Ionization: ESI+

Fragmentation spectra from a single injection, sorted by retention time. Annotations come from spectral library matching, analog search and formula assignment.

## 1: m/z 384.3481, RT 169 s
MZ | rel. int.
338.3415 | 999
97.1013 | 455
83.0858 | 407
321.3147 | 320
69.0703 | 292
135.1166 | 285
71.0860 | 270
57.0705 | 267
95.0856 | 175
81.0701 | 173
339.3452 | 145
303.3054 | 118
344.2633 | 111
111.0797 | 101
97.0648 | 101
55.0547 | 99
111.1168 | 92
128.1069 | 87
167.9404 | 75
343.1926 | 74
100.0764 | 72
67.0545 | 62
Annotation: C23H46NO3+; most likely C23H45NO3 as [M+H]+. No structure assigned.
Peak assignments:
m/z 55.0547 C4H7+
m/z 57.0705 C4H9+
m/z 67.0545 C5H7+
m/z 69.0703 C5H9+
m/z 71.0860 C5H11+
m/z 81.0701 C6H9+
m/z 83.0858 C6H11+
m/z 95.0856 C7H11+
m/z 97.0648 C6H9O+
m/z 97.1013 C7H13+
m/z 100.0764 C5H10NO+
m/z 111.0797 C7H11O+
m/z 111.1168 C8H15+
m/z 128.1069 C7H14NO+
m/z 135.1166 C10H15+
m/z 303.3054 C22H39+
m/z 321.3147 C22H41O+
m/z 338.3415 C22H44NO+

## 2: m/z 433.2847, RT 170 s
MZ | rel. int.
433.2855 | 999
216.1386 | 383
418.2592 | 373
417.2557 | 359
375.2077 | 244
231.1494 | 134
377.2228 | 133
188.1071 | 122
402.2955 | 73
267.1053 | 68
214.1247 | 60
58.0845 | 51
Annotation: No annotation.

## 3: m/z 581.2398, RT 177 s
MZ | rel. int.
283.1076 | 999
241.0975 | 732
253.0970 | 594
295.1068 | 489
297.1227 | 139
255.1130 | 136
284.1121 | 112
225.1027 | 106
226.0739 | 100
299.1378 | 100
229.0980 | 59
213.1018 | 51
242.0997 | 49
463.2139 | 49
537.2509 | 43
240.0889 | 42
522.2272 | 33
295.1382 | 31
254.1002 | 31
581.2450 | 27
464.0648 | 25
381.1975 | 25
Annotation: Unassigned.

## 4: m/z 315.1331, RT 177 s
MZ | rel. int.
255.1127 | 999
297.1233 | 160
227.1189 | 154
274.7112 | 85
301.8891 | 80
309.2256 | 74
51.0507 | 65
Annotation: C17H19N2O4+; most likely C17H18N2O4 as [M+H]+. No structure assigned.
Peak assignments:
m/z 227.1189 C14H15N2O+
m/z 255.1127 C15H15N2O2+
m/z 297.1233 C17H17N2O3+
Candidates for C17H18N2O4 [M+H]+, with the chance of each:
0.17 DMCM, CCc1c(C(=O)OC)ncc2[nH]c3cc(OC)c(OC)cc3c12
0.83 other

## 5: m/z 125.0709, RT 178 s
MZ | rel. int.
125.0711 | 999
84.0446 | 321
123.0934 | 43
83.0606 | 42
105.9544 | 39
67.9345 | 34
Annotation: Ion formula C6H9N2O+; adduct and structure open.
Peak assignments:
m/z 83.0606 C4H7N2+
m/z 84.0446 C4H6NO+
m/z 125.0711 C6H9N2O+ precursor

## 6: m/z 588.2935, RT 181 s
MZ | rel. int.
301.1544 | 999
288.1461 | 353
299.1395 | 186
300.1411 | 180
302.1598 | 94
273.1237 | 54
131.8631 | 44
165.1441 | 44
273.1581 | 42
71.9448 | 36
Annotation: Unknown.

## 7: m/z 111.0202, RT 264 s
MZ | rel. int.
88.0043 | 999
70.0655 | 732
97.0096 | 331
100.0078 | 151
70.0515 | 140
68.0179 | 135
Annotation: Unknown.

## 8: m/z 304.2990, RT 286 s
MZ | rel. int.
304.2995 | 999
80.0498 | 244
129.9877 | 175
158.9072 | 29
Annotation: Ion formula C21H38N+; adduct and structure open.
Peak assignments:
m/z 80.0498 C5H6N+
m/z 304.2995 C21H38N+ precursor

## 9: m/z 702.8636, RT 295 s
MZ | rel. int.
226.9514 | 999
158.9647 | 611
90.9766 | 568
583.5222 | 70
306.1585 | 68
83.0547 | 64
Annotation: No annotation.

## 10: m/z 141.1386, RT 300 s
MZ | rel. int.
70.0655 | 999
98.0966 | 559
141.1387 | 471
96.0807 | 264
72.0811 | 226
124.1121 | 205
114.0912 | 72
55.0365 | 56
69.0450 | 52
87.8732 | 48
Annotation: Ion formula C8H17N2+; adduct and structure open.
Peak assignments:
m/z 69.0450 C3H5N2+
m/z 70.0655 C4H8N+
m/z 72.0811 C4H10N+
m/z 96.0807 C6H10N+
m/z 98.0966 C6H12N+
m/z 124.1121 C8H14N+
m/z 141.1387 C8H17N2+ precursor

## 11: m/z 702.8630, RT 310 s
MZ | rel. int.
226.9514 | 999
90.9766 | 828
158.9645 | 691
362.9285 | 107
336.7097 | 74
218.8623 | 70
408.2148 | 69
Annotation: Unassigned.

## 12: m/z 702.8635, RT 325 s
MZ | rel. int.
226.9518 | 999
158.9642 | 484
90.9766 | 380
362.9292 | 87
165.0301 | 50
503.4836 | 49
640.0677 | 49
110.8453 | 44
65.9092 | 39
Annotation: Not annotated.

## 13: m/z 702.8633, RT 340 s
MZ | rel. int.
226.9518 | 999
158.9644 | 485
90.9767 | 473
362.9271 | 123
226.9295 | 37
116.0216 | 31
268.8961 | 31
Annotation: Unknown.

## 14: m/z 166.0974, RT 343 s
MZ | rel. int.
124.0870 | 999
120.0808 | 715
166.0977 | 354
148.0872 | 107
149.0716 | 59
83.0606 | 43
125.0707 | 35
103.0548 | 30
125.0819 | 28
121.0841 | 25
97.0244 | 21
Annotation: C8H12N3O+; most likely C8H11N3O as [M+H]+. No structure assigned.
Peak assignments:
m/z 83.0606 C4H7N2+
m/z 124.0870 C6H10N3+
m/z 148.0872 C8H10N3+
m/z 149.0716 C8H9N2O+
m/z 166.0977 C8H12N3O+ precursor
Candidates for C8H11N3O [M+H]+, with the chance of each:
0.08 N-(2,5-dimethylpyrimidin-4-yl)acetamide, CC(=O)Nc1nc(C)ncc1C (in silico)
0.03 N-(4,6-dimethylpyrimidin-2-yl)acetamide, CC(=O)Nc1nc(C)cc(C)n1
0.89 other

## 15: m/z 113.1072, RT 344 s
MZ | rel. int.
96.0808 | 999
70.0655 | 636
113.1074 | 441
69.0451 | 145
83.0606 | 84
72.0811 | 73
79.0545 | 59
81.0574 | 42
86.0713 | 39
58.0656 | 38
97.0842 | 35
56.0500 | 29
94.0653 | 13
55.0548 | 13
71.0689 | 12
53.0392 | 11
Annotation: C6H13N2+; most likely C6H12N2 as [M+H]+. No structure assigned.
Peak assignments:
m/z 69.0451 C3H5N2+
m/z 70.0655 C4H8N+
m/z 72.0811 C4H10N+
m/z 83.0606 C4H7N2+
m/z 96.0808 C6H10N+
m/z 113.1074 C6H13N2+ precursor
Candidates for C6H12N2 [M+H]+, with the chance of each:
0.06 2,4,5-trimethyl-2,3-dihydro-1H-imidazole, CC1=C(C)NC(C)N1
0.06 5,6-dimethyl-1,2,3,6-tetrahydropyrazine, CC1=NCCNC1C
0.88 other

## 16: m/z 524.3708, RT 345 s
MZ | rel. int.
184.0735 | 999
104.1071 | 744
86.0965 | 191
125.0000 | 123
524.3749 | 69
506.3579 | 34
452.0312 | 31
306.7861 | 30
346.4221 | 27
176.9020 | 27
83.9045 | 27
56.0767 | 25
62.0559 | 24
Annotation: Lipid: LPC 18:0 (C26H54NO7P, [M+H]+).
Peak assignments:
m/z 86.0965 C5H12N+
m/z 104.1071 C5H14NO+
m/z 125.0000 C2H6O4P+
m/z 184.0735 C5H15NO4P+
m/z 524.3749 C26H55NO7P+ precursor

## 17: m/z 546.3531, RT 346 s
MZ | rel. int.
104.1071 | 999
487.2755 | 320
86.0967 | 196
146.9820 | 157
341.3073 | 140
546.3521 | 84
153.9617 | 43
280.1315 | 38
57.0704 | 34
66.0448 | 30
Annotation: C26H54NO7P, seen as [M+Na]+: LPC 18:0.
Peak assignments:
m/z 86.0967 C5H12N+
m/z 104.1071 C5H14NO+
m/z 146.9820 C2H5NaO4P+
m/z 341.3073 C24H39N+•
m/z 546.3521 C26H54NNaO7P+ precursor

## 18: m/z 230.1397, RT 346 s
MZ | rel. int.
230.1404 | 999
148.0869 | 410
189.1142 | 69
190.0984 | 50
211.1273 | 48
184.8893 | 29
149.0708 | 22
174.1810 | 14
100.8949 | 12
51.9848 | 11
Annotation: C12H16N5+; most likely C12H15N5 as [M+H]+. No structure assigned.
Peak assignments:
m/z 148.0869 C8H10N3+
m/z 189.1142 C10H13N4+
m/z 230.1404 C12H16N5+ precursor
Candidates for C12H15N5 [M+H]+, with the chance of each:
0.19 Cc1cc(Nc2cc(C)nc(C)n2)nc(C)n1
0.06 Cc1cc(Nc2nc(C)cc(C)n2)nc(C)n1 (in silico)
0.05 Cc1cc(C)nc(Nc2nc(C)cc(C)n2)n1
0.03 Cc1cc(C)nc(Cc2nc(C)nc(C)n2)n1
0.67 other

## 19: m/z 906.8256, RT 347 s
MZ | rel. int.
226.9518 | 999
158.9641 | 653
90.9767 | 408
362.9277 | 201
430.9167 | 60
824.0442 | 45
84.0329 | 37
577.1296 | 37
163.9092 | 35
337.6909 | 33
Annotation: Unknown.

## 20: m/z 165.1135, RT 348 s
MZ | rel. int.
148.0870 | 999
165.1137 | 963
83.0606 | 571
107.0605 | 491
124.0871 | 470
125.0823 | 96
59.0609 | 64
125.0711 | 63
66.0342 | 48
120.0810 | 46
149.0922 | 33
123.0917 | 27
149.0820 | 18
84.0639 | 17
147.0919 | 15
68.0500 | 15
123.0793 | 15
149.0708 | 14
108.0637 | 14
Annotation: Ion formula C8H13N4+; adduct and structure open.
Peak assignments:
m/z 59.0609 C2H7N2+
m/z 66.0342 C4H4N+
m/z 83.0606 C4H7N2+
m/z 107.0605 C6H7N2+
m/z 124.0871 C6H10N3+
m/z 125.0823 C5H9N4+
m/z 148.0870 C8H10N3+
m/z 165.1137 C8H13N4+ precursor
